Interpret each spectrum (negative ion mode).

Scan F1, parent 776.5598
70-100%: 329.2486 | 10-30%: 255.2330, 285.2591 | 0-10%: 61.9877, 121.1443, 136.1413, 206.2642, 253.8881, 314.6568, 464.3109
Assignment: Ion C45H79NO7P-, likely [M-H]- of C45H80NO7P; structure open. Retention 20.9 min. CE 30.
Peaks:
- 329.2486 C22H33O2-
- 285.2591 C21H33-
- 255.2330 C16H31O2-

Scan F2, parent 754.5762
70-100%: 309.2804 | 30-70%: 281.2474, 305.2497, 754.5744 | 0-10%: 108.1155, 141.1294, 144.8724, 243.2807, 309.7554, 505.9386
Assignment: Ion C43H81NO7P-, likely [M-H]- of C43H82NO7P; structure open. Likely class: Glycerophospholipids. Retention 20.6 min. CE 30.
Peaks:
- 754.5744 precursor
- 309.2804 C20H37O2-
- 141.1294 C9H17O-

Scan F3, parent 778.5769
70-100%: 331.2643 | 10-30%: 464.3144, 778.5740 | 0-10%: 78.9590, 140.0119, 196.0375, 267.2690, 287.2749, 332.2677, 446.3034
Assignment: Composition C45H81NO7P-; not identified further. Likely class: Glycerophospholipids. Retention 20.5 min. CE 30.
Peaks:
- 778.5740 precursor
- 464.3144 C23H47NO6P-
- 446.3034 C23H45NO5P-
- 331.2643 C22H35O2-
- 140.0119 C2H7NO4P-
- 78.9590 O3P-

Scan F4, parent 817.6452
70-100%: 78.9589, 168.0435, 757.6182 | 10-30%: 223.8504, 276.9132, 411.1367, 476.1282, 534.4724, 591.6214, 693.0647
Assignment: Lipid: SM 39:1;O2 (C44H89N2O6P, [M+HCOO]-). Retention 20.8 min. CE 30.
Peaks:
- 168.0435 C4H11NO4P-
- 78.9589 O3P-

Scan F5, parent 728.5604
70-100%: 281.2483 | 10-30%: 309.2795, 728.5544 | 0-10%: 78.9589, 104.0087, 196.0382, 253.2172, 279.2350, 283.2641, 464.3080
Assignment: Ion C41H79NO7P-, likely [M-H]- of C41H80NO7P; structure open. Likely class: Glycerophospholipids. Retention 20.9 min. CE 30.
Peaks:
- 728.5544 precursor
- 309.2795 C20H37O2-
- 283.2641 C18H35O2-
- 281.2483 C18H33O2-
- 253.2172 C16H29O2-

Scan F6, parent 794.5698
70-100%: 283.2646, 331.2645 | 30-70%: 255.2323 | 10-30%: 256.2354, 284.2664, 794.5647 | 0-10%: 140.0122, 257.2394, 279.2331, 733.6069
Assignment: Level 3: PE 18:0_22:4 | C45H82NO8P | [M-H]-. Retention 20.5 min. CE 30.
Peaks:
- 794.5647 precursor
- 331.2645 C22H35O2-
- 283.2646 C18H35O2-
- 279.2331 C18H31O2-
- 255.2323 C16H31O2-
- 140.0122 C2H7NO4P-

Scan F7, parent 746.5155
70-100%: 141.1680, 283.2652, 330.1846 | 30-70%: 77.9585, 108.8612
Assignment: Unassigned. Retention 21.0 min. CE 30.

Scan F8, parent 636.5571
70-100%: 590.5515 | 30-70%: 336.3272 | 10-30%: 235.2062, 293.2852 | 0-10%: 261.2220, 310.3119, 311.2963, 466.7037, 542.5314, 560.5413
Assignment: Composition C39H74NO5-; not identified further. Likely class: Fatty Acyls. Retention 20.9 min. CE 30.
Peaks:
- 590.5515 C38H72NO3- (loss of CH2O2)
- 560.5413 C37H70NO2- (loss of C2H4O3)
- 542.5314 C37H68NO- (loss of C2H6O4)
- 336.3272 C22H42NO-
- 311.2963 C20H39O2-
- 310.3119 C20H40NO-
- 293.2852 C20H37O-
- 261.2220 C18H29O-
- 235.2062 C16H27O-

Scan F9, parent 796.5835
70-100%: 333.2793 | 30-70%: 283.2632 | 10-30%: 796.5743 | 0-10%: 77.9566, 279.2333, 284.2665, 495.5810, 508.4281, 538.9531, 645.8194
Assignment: Ion C45H83NO8P-, likely [M-H]- of C45H84NO8P; structure open. Likely class: Glycerophospholipids. Retention 20.4 min. CE 30.
Peaks:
- 333.2793 C22H37O2-
- 283.2632 C18H35O2-
- 279.2333 C18H31O2-

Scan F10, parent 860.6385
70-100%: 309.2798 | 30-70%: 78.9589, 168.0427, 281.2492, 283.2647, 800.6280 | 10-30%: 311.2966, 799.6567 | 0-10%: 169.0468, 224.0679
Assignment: Composition C47H91NO10P-; not identified further. Likely class: Glycerophospholipids. Retention 20.9 min. CE 30.
Peaks:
- 309.2798 C20H37O2-
- 283.2647 C18H35O2-
- 281.2492 C18H33O2-
- 168.0427 C4H11NO4P-
- 78.9589 O3P-

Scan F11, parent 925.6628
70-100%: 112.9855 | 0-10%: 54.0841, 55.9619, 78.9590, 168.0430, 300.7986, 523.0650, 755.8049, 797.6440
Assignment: Composition C49H95N2NaO10P-; not identified further. Another ion of the same compound would help confirm this. Retention 20.8 min. CE 30.
Peaks:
- 797.6440 C47H90O7P- (loss of C2H5N2NaO3)
- 112.9855 C2H2NaO4-
- 78.9590 O3P-

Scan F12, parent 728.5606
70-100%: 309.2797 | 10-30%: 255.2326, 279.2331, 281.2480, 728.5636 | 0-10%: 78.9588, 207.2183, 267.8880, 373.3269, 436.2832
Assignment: [M-H]- of PE O-36:2, C41H80NO7P. Retention 20.6 min. CE 30.
Peaks:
- 728.5636 precursor
- 436.2832 C21H43NO6P-
- 309.2797 C20H37O2-
- 281.2480 C18H33O2-
- 279.2331 C18H31O2-
- 255.2326 C16H31O2-

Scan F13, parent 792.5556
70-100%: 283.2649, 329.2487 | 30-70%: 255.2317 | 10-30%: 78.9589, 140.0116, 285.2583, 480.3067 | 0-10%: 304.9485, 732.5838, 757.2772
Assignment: Level 3: PE 18:0_22:5 | C45H80NO8P | [M-H]-. Chain lengths come from the fragments; sn-positions and double-bond positions are open. Retention 20.6 min. CE 30.
Peaks:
- 329.2487 C22H33O2-
- 285.2583 C21H33-
- 283.2649 C18H35O2-
- 140.0116 C2H7NO4P-
- 78.9589 O3P-

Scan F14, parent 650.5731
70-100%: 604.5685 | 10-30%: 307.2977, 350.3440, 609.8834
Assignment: Composition C40H76NO5-; not identified further. Retention 21.0 min. CE 30.
Peaks:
- 604.5685 C39H74NO3- (loss of CH2O2)

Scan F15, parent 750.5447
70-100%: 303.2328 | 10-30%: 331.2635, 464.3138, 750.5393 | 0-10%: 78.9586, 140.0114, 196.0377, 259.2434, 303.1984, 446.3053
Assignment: Ion C43H77NO7P-, likely [M-H]- of C43H78NO7P; structure open. Retention 20.4 min. CE 30.
Peaks:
- 750.5393 precursor
- 464.3138 C23H47NO6P-
- 331.2635 C22H35O2-
- 303.2328 C20H31O2-
- 259.2434 C19H31-
- 196.0377 C5H11NO5P-
- 140.0114 C2H7NO4P-
- 78.9586 O3P-

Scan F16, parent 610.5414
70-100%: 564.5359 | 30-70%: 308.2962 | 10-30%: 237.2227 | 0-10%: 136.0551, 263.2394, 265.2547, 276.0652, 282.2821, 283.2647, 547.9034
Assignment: Composition C37H72NO5-; not identified further. Likely class: Sphingolipids. Retention 20.8 min. CE 30.
Peaks:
- 564.5359 C36H70NO3- (loss of CH2O2)
- 308.2962 C20H38NO-
- 283.2647 C18H35O2-
- 237.2227 C16H29O-

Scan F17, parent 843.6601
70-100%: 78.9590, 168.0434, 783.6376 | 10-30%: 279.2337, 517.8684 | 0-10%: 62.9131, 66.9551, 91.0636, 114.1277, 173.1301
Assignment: sphingomyelin; SM 41:2;O2; C46H91N2O6P; [M+HCOO]-. Retention 20.7 min. CE 30.
Peaks:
- 783.6376 C45H88N2O6P- (loss of C2H4O2)
- 279.2337 C18H31O2-
- 173.1301 C8H17N2O2-
- 168.0434 C4H11NO4P-
- 78.9590 O3P-

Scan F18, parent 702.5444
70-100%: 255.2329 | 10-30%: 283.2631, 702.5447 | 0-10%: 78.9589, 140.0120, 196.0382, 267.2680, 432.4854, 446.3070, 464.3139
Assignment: Ion C39H77NO7P-, likely [M-H]- of C39H78NO7P; structure open. Likely class: Glycerophospholipids. Retention 20.6 min. CE 30.
Peaks:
- 702.5447 precursor
- 464.3139 C23H47NO6P-
- 255.2329 C16H31O2-
- 140.0120 C2H7NO4P-

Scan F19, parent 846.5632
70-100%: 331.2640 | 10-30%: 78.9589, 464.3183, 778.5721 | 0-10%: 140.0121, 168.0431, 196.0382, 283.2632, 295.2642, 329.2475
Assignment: [M-H+HCOONa]- of PE O-40:5, C45H82NO7P. Another ion of the same compound would help confirm this. Retention 20.5 min. CE 30.
Peaks:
- 331.2640 C22H35O2-
- 329.2475 C22H33O2-
- 295.2642 C19H35O2-
- 283.2632 C18H35O2-
- 78.9589 O3P-

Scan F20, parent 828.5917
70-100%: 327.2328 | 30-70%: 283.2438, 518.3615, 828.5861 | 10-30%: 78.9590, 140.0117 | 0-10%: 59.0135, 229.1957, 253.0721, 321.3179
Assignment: Composition C49H83NO7P-; not identified further. Likely class: Glycerophospholipids. Retention 20.4 min. CE 30.
Peaks:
- 828.5861 precursor
- 518.3615 C27H53NO6P-
- 327.2328 C22H31O2-
- 283.2438 C21H31-
- 229.1957 C17H25-
- 140.0117 C2H7NO4P-
- 78.9590 O3P-
- 59.0135 C2H3O2-

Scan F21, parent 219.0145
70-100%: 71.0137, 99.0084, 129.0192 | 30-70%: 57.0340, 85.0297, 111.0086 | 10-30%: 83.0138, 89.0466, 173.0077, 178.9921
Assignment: Composition C7H7O8-; not identified further. Retention 20.6 min. CE 30.
Peaks:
- 129.0192 C5H5O4- (loss of C2H2O4)
- 111.0086 C5H3O3- (loss of C2H4O5)
- 99.0084 C4H3O3- (loss of C3H4O5)
- 85.0297 C4H5O2- (loss of C3H2O6)
- 83.0138 C4H3O2- (loss of C3H4O6)
- 71.0137 C3H3O2- (loss of C4H4O6)
- 57.0340 C3H5O- (loss of C4H2O7)

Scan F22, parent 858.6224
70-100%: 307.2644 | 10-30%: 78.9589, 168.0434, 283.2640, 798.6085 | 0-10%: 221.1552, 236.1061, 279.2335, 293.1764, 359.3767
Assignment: [M+HCOO]- of PC 38:2, C46H88NO8P. Retention 20.5 min. CE 30.
Peaks:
- 307.2644 C20H35O2-
- 293.1764 C17H25O4-
- 283.2640 C18H35O2-
- 279.2335 C18H31O2-
- 236.1061 C9H19NO4P-
- 221.1552 C14H21O2-
- 168.0434 C4H11NO4P-
- 78.9589 O3P-

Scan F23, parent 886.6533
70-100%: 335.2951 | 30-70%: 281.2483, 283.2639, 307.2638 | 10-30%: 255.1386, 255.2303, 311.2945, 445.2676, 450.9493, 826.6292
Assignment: Level 3: PC 40:2 | C48H92NO8P | [M+HCOO]-. Retention 20.8 min. CE 30.
Peaks:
- 335.2951 C22H39O2-
- 311.2945 C20H39O2-
- 307.2638 C20H35O2-
- 283.2639 C18H35O2-
- 281.2483 C18H33O2-
- 255.1386 C17H19O2-

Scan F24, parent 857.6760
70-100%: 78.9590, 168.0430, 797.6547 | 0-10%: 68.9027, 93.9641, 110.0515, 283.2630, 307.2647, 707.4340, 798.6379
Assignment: sphingomyelin; SM 42:2;O2; C47H93N2O6P; [M+HCOO]-. Sum composition; the individual chains are not resolved. Retention 20.6 min. CE 30.
Peaks:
- 798.6379 C46H89NO7P- (loss of C2H5NO)
- 797.6547 C46H90N2O6P- (loss of C2H4O2)
- 307.2647 C20H35O2-
- 168.0430 C4H11NO4P-
- 78.9590 O3P-

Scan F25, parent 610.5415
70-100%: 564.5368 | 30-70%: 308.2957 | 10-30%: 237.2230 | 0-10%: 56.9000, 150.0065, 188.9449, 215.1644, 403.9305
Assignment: Composition C37H72NO5-; not identified further. Likely class: Sphingolipids. Retention 20.9 min. CE 30.
Peaks:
- 564.5368 C36H70NO3- (loss of CH2O2)
- 308.2957 C20H38NO-
- 237.2230 C16H29O-
- 215.1644 C12H23O3-

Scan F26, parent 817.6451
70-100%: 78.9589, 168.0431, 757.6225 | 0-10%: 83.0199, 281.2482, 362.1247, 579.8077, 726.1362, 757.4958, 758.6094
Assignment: Fragments are those of a sphingomyelin. Mass fits SM 39:1;O2, C44H89N2O6P, as [M+HCOO]-. Sum composition; the individual chains are not resolved. Retention 20.6 min. CE 30.
Peaks:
- 757.6225 C43H86N2O6P- (loss of C2H4O2)
- 281.2482 C18H33O2-
- 168.0431 C4H11NO4P-
- 78.9589 O3P-

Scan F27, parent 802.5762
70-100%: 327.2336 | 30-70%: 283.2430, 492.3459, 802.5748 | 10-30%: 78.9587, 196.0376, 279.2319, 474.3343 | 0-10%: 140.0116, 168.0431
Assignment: Ion C47H81NO7P-, likely [M-H]- of C47H82NO7P; structure open. Likely class: Glycerophospholipids. Retention 20.8 min. CE 30.
Peaks:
- 802.5748 precursor
- 492.3459 C25H51NO6P-
- 474.3343 C25H49NO5P-
- 327.2336 C22H31O2-
- 283.2430 C21H31-
- 279.2319 C18H31O2-
- 196.0376 C5H11NO5P-
- 168.0431 C4H11NO4P-
- 140.0116 C2H7NO4P-
- 78.9587 O3P-

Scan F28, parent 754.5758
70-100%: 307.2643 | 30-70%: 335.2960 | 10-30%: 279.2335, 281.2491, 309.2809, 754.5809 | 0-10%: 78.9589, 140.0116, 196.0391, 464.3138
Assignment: Ion C43H81NO7P-, likely [M-H]- of C43H82NO7P; structure open. Likely class: Glycerophospholipids. Retention 20.8 min. CE 30.
Peaks:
- 754.5809 precursor
- 464.3138 C23H47NO6P-
- 335.2960 C22H39O2-
- 307.2643 C20H35O2-
- 281.2491 C18H33O2-
- 279.2335 C18H31O2-
- 140.0116 C2H7NO4P-
- 78.9589 O3P-

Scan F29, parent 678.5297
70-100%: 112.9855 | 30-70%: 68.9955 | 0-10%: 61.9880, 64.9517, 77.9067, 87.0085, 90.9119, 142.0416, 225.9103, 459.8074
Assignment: Composition C38H73NNaO7-; not identified further. Another ion of the same compound would help confirm this. Retention 20.6 min. CE 30.
Peaks:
- 112.9855 C2H2NaO4-
- 87.0085 C3H3O3-
- 68.9955 CH2NaO2-

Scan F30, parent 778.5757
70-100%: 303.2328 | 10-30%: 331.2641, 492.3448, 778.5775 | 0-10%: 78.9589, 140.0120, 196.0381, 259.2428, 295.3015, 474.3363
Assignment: Ion C45H81NO7P-, likely [M-H]- of C45H82NO7P; structure open. Likely class: Glycerophospholipids. Retention 20.9 min. CE 30.
Peaks:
- 778.5775 precursor
- 492.3448 C25H51NO6P-
- 474.3363 C25H49NO5P-
- 331.2641 C22H35O2-
- 303.2328 C20H31O2-
- 295.3015 C20H39O-
- 259.2428 C19H31-
- 196.0381 C5H11NO5P-
- 140.0120 C2H7NO4P-
- 78.9589 O3P-

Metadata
Mass spectrometer: Thermo Q Exactive Orbitrap
Sample metadata: run type: pooled QC; method: negative mode; material: Heart; chromatography: Reversed phase; Imtakt Cadenza CD-C18 (150 x 2.1mm, 3um); treatment: High Fat Diet
Data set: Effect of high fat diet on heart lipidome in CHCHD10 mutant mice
